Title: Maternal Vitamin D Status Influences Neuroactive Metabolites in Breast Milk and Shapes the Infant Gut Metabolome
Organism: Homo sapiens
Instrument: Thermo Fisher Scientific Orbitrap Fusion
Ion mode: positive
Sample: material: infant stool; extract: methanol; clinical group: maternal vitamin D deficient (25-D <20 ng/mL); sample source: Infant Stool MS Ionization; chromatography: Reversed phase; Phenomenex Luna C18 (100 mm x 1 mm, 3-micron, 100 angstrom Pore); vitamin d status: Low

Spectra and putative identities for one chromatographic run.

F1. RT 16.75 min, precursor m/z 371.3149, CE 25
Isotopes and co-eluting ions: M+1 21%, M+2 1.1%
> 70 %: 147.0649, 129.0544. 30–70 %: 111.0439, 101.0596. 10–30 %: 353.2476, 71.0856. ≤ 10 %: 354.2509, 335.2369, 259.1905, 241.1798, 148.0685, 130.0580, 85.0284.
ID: [M+H]+ of C22H42O4. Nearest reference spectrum Di(2-ethylhexyl) adipate, CCCCC(CC)COC(=O)CCCCC(=O)OCC(CC)CCCC; the fit is partial, so an isomer is as likely.
Assigned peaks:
- 259.1905 C14H27O4+
- 241.1798 C14H25O3+
- 147.0649 C6H11O4+
- 129.0544 C6H9O3+
- 111.0439 C6H7O2+
- 101.0596 C5H9O2+
- 71.0856 C5H11+

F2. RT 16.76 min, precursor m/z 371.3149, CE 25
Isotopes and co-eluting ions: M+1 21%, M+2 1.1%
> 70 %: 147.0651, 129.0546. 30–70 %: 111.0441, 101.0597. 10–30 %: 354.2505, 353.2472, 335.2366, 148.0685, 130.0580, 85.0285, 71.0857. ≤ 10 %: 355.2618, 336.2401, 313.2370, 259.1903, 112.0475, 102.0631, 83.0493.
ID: [M+H]+ of C22H42O4. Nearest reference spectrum Di(2-ethylhexyl) adipate, CCCCC(CC)COC(=O)CCCCC(=O)OCC(CC)CCCC; the fit is partial, so an isomer is as likely.
Assigned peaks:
- 259.1903 C14H27O4+
- 147.0651 C6H11O4+
- 129.0546 C6H9O3+
- 111.0441 C6H7O2+
- 101.0597 C5H9O2+
- 83.0493 C5H7O+
- 71.0857 C5H11+

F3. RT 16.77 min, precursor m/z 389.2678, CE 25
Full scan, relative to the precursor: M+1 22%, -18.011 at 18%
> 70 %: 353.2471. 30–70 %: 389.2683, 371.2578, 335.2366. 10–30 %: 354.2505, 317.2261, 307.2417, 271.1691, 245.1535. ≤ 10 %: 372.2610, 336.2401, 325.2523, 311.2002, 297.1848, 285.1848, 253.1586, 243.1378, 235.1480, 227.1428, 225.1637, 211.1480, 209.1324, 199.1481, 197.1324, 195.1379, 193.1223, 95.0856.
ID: Ion formula C24H37O4+; adduct and structure open. Likely class: Steroids and steroid derivatives.
Assigned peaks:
- 389.2683 C24H37O4+ (precursor)
- 371.2578 C24H35O3+ (loss of H2O)
- 353.2471 C24H33O2+ (loss of 2 H2O)
- 335.2366 C24H31O+ (loss of 3 H2O)
- 317.2261 C24H29+ (loss of H8O4)
- 311.2002 C21H27O2+ (loss of C3H10O2)
- 307.2417 C23H31+ (loss of CH6O4)
- 271.1691 C18H23O2+
- 245.1535 C16H21O2+
- 243.1378 C16H19O2+
- 227.1428 C16H19O+
- 225.1637 C17H21+
- 211.1480 C16H19+
- 209.1324 C16H17+
- 199.1481 C15H19+
- 197.1324 C15H17+
- 193.1223 C12H17O2+

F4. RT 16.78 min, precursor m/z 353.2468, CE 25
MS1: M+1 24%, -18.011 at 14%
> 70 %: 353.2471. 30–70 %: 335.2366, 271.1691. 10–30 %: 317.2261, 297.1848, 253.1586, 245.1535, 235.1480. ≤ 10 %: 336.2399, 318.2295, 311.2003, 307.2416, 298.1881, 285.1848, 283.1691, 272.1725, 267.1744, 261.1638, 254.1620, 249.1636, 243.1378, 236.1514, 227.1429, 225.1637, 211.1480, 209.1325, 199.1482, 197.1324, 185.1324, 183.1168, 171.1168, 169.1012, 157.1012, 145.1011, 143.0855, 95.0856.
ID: Ion formula C24H33O2+; adduct and structure open. Likely class: Steroids and steroid derivatives. Possibly formed in the source.
Assigned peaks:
- 353.2471 C24H33O2+ (precursor)
- 335.2366 C24H31O+ (loss of H2O)
- 317.2261 C24H29+ (loss of 2 H2O)
- 311.2003 C21H27O2+ (loss of C3H6)
- 307.2416 C23H31+ (loss of CH2O2)
- 297.1848 C20H25O2+ (loss of C4H8)
- 285.1848 C19H25O2+ (loss of C5H8)
- 283.1691 C19H23O2+ (loss of C5H10)
- 271.1691 C18H23O2+ (loss of C6H10)
- 267.1744 C19H23O+ (loss of C5H10O)
- 253.1586 C18H21O+
- 249.1636 C19H21+
- 245.1535 C16H21O2+
- 243.1378 C16H19O2+
- 235.1480 C18H19+
- 227.1429 C16H19O+
- 225.1637 C17H21+
- 211.1480 C16H19+
- 209.1325 C16H17+
- 199.1482 C15H19+
- 197.1324 C15H17+
- 185.1324 C14H17+
- 183.1168 C14H15+
- 171.1168 C13H15+
- 169.1012 C13H13+
- 157.1012 C12H13+
- 145.1011 C11H13+
- 143.0855 C11H11+
- 95.0856 C7H11+

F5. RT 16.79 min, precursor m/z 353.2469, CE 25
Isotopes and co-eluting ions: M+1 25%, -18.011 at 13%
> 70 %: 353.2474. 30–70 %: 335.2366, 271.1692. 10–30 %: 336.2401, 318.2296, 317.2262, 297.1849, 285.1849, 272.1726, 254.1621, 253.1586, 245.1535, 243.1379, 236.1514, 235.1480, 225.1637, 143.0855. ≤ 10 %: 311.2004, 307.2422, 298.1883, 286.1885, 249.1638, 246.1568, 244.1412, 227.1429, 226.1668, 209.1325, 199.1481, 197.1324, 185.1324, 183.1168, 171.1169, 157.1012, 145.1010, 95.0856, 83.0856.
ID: Ion formula C24H33O2+; adduct and structure open. Possibly formed in the source.
Assigned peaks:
- 353.2474 C24H33O2+ (precursor)
- 335.2366 C24H31O+ (loss of H2O)
- 317.2262 C24H29+ (loss of 2 H2O)
- 311.2004 C21H27O2+ (loss of C3H6)
- 307.2422 C23H31+ (loss of CH2O2)
- 297.1849 C20H25O2+ (loss of C4H8)
- 285.1849 C19H25O2+ (loss of C5H8)
- 271.1692 C18H23O2+ (loss of C6H10)
- 253.1586 C18H21O+
- 249.1638 C19H21+
- 245.1535 C16H21O2+
- 243.1379 C16H19O2+
- 235.1480 C18H19+
- 227.1429 C16H19O+
- 225.1637 C17H21+
- 209.1325 C16H17+
- 199.1481 C15H19+
- 197.1324 C15H17+
- 185.1324 C14H17+
- 183.1168 C14H15+
- 171.1169 C13H15+
- 157.1012 C12H13+
- 145.1010 C11H13+
- 143.0855 C11H11+
- 95.0856 C7H11+
- 83.0856 C6H11+

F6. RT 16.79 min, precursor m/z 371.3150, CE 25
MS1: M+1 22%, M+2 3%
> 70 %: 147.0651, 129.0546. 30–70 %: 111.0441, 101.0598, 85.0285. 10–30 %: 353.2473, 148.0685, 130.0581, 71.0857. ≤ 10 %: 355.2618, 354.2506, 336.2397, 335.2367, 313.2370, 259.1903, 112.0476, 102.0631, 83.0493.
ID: C22H42O4, [M+H]+: Di(2-ethylhexyl) adipate or an isomer (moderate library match). CCCCC(CC)COC(=O)CCCCC(=O)OCC(CC)CCCC.
Assigned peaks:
- 259.1903 C14H27O4+
- 147.0651 C6H11O4+
- 129.0546 C6H9O3+
- 111.0441 C6H7O2+
- 101.0598 C5H9O2+
- 83.0493 C5H7O+
- 71.0857 C5H11+

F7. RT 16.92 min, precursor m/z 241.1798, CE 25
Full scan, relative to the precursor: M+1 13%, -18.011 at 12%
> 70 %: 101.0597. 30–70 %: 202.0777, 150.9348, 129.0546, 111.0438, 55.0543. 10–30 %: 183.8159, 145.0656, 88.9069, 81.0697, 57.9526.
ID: Ion formula C14H25O3+; adduct and structure open. Another ion of the same compound would help confirm this.
Assigned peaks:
- 129.0546 C6H9O3+
- 111.0438 C6H7O2+
- 101.0597 C5H9O2+
- 81.0697 C6H9+
- 55.0543 C4H7+

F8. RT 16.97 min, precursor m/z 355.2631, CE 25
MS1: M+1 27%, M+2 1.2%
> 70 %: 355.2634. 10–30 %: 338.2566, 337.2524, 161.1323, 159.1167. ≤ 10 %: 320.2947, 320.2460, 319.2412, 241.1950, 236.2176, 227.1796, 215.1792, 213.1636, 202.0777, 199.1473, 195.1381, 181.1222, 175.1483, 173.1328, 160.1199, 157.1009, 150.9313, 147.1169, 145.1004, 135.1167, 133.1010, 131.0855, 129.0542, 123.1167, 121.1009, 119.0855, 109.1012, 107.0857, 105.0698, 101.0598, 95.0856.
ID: Ion formula C24H35O2+; adduct and structure open. Likely class: Steroids and steroid derivatives.
Possible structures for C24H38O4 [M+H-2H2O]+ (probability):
- CC(CCC(=O)O)C1CCC2C3CC(=O)C4CC(O)CCC4(C)C3CCC12C, p=0.07
- 3beta,7beta-Dihydroxychol-5-en-24-oic Acid, CC(CCC(=O)O)C1CCC2C3C(O)C=C4CC(O)CCC4(C)C3CCC12C, p=0.07
- not listed, p=0.86
Assigned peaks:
- 355.2634 C24H35O2+ (precursor)
- 337.2524 C24H33O+ (loss of H2O)
- 319.2412 C24H31+ (loss of 2 H2O)
- 241.1950 C18H25+
- 227.1796 C17H23+
- 215.1792 C16H23+
- 213.1636 C16H21+
- 199.1473 C15H19+
- 195.1381 C12H19O2+
- 181.1222 C11H17O2+
- 175.1483 C13H19+
- 173.1328 C13H17+
- 161.1323 C12H17+
- 159.1167 C12H15+
- 157.1009 C12H13+
- 147.1169 C11H15+
- 145.1004 C11H13+
- 135.1167 C10H15+
- 133.1010 C10H13+
- 131.0855 C10H11+
- 123.1167 C9H15+
- 121.1009 C9H13+
- 119.0855 C9H11+
- 109.1012 C8H13+
- 107.0857 C8H11+
- 105.0698 C8H9+
- 101.0598 C5H9O2+
- 95.0856 C7H11+

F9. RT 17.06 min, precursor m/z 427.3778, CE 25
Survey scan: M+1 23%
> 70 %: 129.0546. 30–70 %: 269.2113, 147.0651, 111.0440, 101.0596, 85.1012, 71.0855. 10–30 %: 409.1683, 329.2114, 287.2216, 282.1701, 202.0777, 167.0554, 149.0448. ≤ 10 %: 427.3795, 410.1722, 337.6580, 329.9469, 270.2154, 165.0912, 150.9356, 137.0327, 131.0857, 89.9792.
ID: Likely formula C26H50O4 ([M+H]+, ion C26H51O4+). Likely class: Fatty Acyls.
Possible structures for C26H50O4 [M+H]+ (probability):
- bis(8-methylnonyl) hexanedioate, CC(C)CCCCCCCOC(=O)CCCCC(=O)OCCCCCCCC(C)C, p=0.20
- didecyl hexanedioate, CCCCCCCCCCOC(=O)CCCCC(=O)OCCCCCCCCCC, p=0.05
- CC(C)CCCC(C)CCOC(=O)CCCCC(=O)OCCC(C)CCCC(C)C (in silico), p=0.04
- bis(5-methyl-2-propan-2-ylhexyl) hexanedioate, CC(C)CCC(COC(=O)CCCCC(=O)OCC(CCC(C)C)C(C)C)C(C)C, p=0.04
- bis(2-ethyloctyl) hexanedioate, CCCCCCC(CC)COC(=O)CCCCC(=O)OCC(CC)CCCCCC, p=0.04
- not listed, p=0.63
Assigned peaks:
- 427.3795 C26H51O4+ (precursor)
- 287.2216 C16H31O4+
- 269.2113 C16H29O3+
- 165.0912 C10H13O2+
- 147.0651 C6H11O4+
- 131.0857 C10H11+
- 129.0546 C6H9O3+
- 111.0440 C6H7O2+
- 101.0596 C5H9O2+
- 85.1012 C6H13+
- 71.0855 C5H11+

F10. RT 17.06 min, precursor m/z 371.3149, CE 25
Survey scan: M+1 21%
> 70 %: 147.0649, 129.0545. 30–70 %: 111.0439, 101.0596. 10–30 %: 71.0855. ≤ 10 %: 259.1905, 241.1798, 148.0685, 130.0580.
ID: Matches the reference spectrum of Di(2-ethylhexyl) adipate. Formula C22H42O4, ion [M+H]+, structure CCCCC(CC)COC(=O)CCCCC(=O)OCC(CC)CCCC. Class: Lipids and lipid-like molecules / Fatty Acyls.
Assigned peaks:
- 259.1905 C14H27O4+ from *OC(=O)CCCCC(=O)OCC(CC)CCCC
- 241.1798 C14H25O3+ from *C(=O)CCCCC(=O)OCC(CC)CCCC
- 147.0649 C6H11O4+
- 129.0545 C6H9O3+
- 111.0439 C6H7O2+
- 101.0596 C5H9O2+
- 71.0855 C5H11+

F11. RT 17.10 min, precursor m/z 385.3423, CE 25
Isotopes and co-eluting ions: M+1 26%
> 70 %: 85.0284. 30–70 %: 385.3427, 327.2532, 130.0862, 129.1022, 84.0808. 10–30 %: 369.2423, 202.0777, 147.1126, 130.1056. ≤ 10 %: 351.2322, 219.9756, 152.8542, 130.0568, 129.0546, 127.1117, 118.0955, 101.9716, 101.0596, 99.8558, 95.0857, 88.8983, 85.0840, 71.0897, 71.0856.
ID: Ion formula C22H45N2O3+; adduct and structure open. Likely class: Carboxylic acids and derivatives.
Possible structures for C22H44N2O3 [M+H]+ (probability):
- 2-amino-6-(hexadecanoylamino)hexanoic acid, CCCCCCCCCCCCCCCC(=O)NCCCCC(N)C(=O)O, p=0.13
- Lys-C16:0, CCCCCCCCCCCCCCCC(=O)NC(CCCCN)C(=O)O, p=0.11
- not listed, p=0.76
Assigned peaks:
- 385.3427 C22H45N2O3+ (precursor)
- 147.1126 C6H15N2O2+
- 130.0862 C6H12NO2+
- 129.1022 C6H13N2O+
- 129.0546 C6H9O3+
- 127.1117 C8H15O+
- 101.0596 C5H9O2+
- 95.0857 C7H11+
- 85.0284 C4H5O2+
- 84.0808 C5H10N+
- 71.0856 C5H11+

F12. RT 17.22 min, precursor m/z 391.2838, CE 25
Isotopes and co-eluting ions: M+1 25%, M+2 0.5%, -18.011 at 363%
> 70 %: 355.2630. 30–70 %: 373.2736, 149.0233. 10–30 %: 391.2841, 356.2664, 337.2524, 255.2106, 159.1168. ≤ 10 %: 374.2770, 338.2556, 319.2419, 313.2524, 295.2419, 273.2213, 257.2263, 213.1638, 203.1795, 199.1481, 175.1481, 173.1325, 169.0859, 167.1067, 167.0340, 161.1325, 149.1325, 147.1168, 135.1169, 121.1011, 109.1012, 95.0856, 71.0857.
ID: Ion formula C24H39O4+; adduct and structure open. Likely class: Steroids and steroid derivatives.
Assigned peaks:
- 391.2841 C24H39O4+ (precursor)
- 373.2736 C24H37O3+ (loss of H2O)
- 355.2630 C24H35O2+ (loss of 2 H2O)
- 337.2524 C24H33O+ (loss of 3 H2O)
- 319.2419 C24H31+ (loss of H8O4)
- 257.2263 C19H29+
- 255.2106 C19H27+
- 213.1638 C16H21+
- 199.1481 C15H19+
- 173.1325 C13H17+
- 169.0859 C9H13O3+
- 167.1067 C10H15O2+
- 167.0340 C8H7O4+
- 161.1325 C12H17+
- 159.1168 C12H15+
- 149.1325 C11H17+
- 149.0233 C8H5O3+
- 147.1168 C11H15+
- 135.1169 C10H15+

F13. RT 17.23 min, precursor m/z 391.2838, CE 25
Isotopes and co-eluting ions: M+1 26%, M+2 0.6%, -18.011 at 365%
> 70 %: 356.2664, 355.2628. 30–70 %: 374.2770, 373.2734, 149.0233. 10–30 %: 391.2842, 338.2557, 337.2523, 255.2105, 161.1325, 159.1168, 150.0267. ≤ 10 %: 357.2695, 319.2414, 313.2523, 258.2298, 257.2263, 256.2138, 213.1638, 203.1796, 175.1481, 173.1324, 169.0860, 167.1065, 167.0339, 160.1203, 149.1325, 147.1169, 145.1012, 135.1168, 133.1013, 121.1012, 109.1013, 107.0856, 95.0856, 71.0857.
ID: Ion formula C24H39O4+; adduct and structure open. Likely class: Steroids and steroid derivatives.
Possible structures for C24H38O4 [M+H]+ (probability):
- CC(CCC(=O)O)C1CCC2C3CC(=O)C4CC(O)CCC4(C)C3CCC12C, p=0.11
- 3beta-Hydroxy-11-oxo-5beta-cholan-24-oic Acid, CC(CCC(=O)O)C1CCC2C3CCC4CC(O)CCC4(C)C3C(=O)CC12C, p=0.06
- 3beta,7beta-Dihydroxychol-5-en-24-oic Acid, CC(CCC(=O)O)C1CCC2C3C(O)C=C4CC(O)CCC4(C)C3CCC12C, p=0.06
- 3alpha,12beta-Dihydroxy-5beta-chol-9(11)-en-24-oic Acid, CC(CCC(=O)O)C1CCC2C3CCC4CC(O)CCC4(C)C3=CC(O)C12C, p=0.05
- CC(CCC(=O)O)C1CCC2C3C4OC4C4CC(O)CCC4(C)C3CCC12C, p=0.03
- not listed, p=0.69
Assigned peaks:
- 391.2842 C24H39O4+ (precursor)
- 373.2734 C24H37O3+ (loss of H2O)
- 355.2628 C24H35O2+ (loss of 2 H2O)
- 337.2523 C24H33O+ (loss of 3 H2O)
- 319.2414 C24H31+ (loss of H8O4)
- 313.2523 C22H33O+ (loss of C2H6O3)
- 257.2263 C19H29+
- 255.2105 C19H27+
- 213.1638 C16H21+
- 203.1796 C15H23+
- 175.1481 C13H19+
- 173.1324 C13H17+
- 169.0860 C9H13O3+
- 167.1065 C10H15O2+
- 167.0339 C8H7O4+
- 161.1325 C12H17+
- 159.1168 C12H15+
- 149.1325 C11H17+
- 149.0233 C8H5O3+
- 147.1169 C11H15+
- 145.1012 C11H13+
- 135.1168 C10H15+
- 133.1013 C10H13+
- 121.1012 C9H13+
- 109.1013 C8H13+
- 107.0856 C8H11+
- 95.0856 C7H11+
- 71.0857 C5H11+

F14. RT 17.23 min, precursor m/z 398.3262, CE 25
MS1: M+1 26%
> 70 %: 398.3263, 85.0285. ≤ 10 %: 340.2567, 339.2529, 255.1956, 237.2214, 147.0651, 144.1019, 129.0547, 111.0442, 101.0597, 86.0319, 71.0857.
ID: Level 3: CAR 16:1 | C23H43NO4 | [M+H]+. Double-bond position and branching are not determined.
Assigned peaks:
- 398.3263 C23H44NO4+ (precursor)
- 339.2529 C20H35O4+ (loss of C3H9N)
- 255.1956 C15H27O3+
- 147.0651 C6H11O4+
- 144.1019 C7H14NO2+
- 129.0547 C6H9O3+
- 111.0442 C6H7O2+
- 85.0285 C4H5O2+
- 71.0857 C5H11+

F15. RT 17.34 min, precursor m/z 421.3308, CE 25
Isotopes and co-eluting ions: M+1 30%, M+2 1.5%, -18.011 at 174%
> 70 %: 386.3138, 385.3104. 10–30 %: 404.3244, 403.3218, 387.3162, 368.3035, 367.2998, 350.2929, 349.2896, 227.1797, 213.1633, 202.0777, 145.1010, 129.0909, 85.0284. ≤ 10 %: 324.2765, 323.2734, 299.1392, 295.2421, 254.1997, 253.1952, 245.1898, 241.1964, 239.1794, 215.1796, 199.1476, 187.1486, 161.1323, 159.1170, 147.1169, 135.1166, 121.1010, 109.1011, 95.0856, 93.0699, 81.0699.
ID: Ion formula C26H45O4+; adduct and structure open. Likely class: Steroids and steroid derivatives.
Assigned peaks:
- 403.3218 C26H43O3+ (loss of H2O)
- 385.3104 C26H41O2+ (loss of 2 H2O)
- 367.2998 C26H39O+ (loss of 3 H2O)
- 349.2896 C26H37+ (loss of H8O4)
- 323.2734 C24H35+ (loss of C2H10O4)
- 245.1898 C17H25O+
- 227.1797 C17H23+
- 215.1796 C16H23+
- 213.1633 C16H21+
- 199.1476 C15H19+
- 187.1486 C14H19+
- 161.1323 C12H17+
- 159.1170 C12H15+
- 147.1169 C11H15+
- 145.1010 C11H13+
- 135.1166 C10H15+
- 129.0909 C7H13O2+
- 121.1010 C9H13+
- 109.1011 C8H13+
- 95.0856 C7H11+
- 93.0699 C7H9+
- 85.0284 C4H5O2+
- 81.0699 C6H9+

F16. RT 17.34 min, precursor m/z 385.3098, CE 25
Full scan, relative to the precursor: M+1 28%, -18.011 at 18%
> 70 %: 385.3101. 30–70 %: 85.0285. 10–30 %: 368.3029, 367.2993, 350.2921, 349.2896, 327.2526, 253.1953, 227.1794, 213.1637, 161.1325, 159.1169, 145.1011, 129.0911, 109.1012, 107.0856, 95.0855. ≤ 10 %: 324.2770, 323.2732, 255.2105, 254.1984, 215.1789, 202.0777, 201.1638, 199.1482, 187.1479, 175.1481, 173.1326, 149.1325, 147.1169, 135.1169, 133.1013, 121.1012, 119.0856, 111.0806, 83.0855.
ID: Ion formula C26H41O2+; adduct and structure open. Likely class: Steroids and steroid derivatives. Co-elutes with F15, which gives this ion as a fragment: possibly formed in the source.
Assigned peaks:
- 385.3101 C26H41O2+ (precursor)
- 367.2993 C26H39O+ (loss of H2O)
- 349.2896 C26H37+ (loss of 2 H2O)
- 323.2732 C24H35+ (loss of C2H6O2)
- 255.2105 C19H27+
- 253.1953 C19H25+
- 227.1794 C17H23+
- 215.1789 C16H23+
- 213.1637 C16H21+
- 201.1638 C15H21+
- 199.1482 C15H19+
- 187.1479 C14H19+
- 175.1481 C13H19+
- 173.1326 C13H17+
- 161.1325 C12H17+
- 159.1169 C12H15+
- 149.1325 C11H17+
- 147.1169 C11H15+
- 145.1011 C11H13+
- 135.1169 C10H15+
- 133.1013 C10H13+
- 129.0911 C7H13O2+
- 121.1012 C9H13+
- 119.0856 C9H11+
- 111.0806 C7H11O+
- 109.1012 C8H13+
- 107.0856 C8H11+
- 95.0855 C7H11+
- 85.0285 C4H5O2+
- 83.0855 C6H11+

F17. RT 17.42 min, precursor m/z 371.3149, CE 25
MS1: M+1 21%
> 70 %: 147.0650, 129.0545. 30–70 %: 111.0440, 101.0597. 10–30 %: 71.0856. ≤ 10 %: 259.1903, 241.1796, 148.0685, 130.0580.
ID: Level 2: Di(2-ethylhexyl) adipate | C22H42O4 | [M+H]+ | CCCCC(CC)COC(=O)CCCCC(=O)OCC(CC)CCCC. (Lipids and lipid-like molecules > Fatty Acyls).
Assigned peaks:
- 259.1903 C14H27O4+ from *OC(=O)CCCCC(=O)OCC(CC)CCCC
- 241.1796 C14H25O3+ from *C(=O)CCCCC(=O)OCC(CC)CCCC
- 147.0650 C6H11O4+
- 129.0545 C6H9O3+
- 111.0440 C6H7O2+
- 101.0597 C5H9O2+
- 71.0856 C5H11+

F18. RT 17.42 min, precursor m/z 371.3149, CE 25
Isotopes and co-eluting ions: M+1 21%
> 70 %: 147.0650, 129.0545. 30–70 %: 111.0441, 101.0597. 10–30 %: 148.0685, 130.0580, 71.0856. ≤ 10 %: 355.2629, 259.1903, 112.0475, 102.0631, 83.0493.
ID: [M+H]+ of C22H42O4. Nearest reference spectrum Di(2-ethylhexyl) adipate, CCCCC(CC)COC(=O)CCCCC(=O)OCC(CC)CCCC; the fit is partial, so an isomer is as likely. (Lipids and lipid-like molecules > Fatty Acyls).
Assigned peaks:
- 259.1903 C14H27O4+
- 147.0650 C6H11O4+
- 129.0545 C6H9O3+
- 111.0441 C6H7O2+
- 101.0597 C5H9O2+
- 83.0493 C5H7O+
- 71.0856 C5H11+
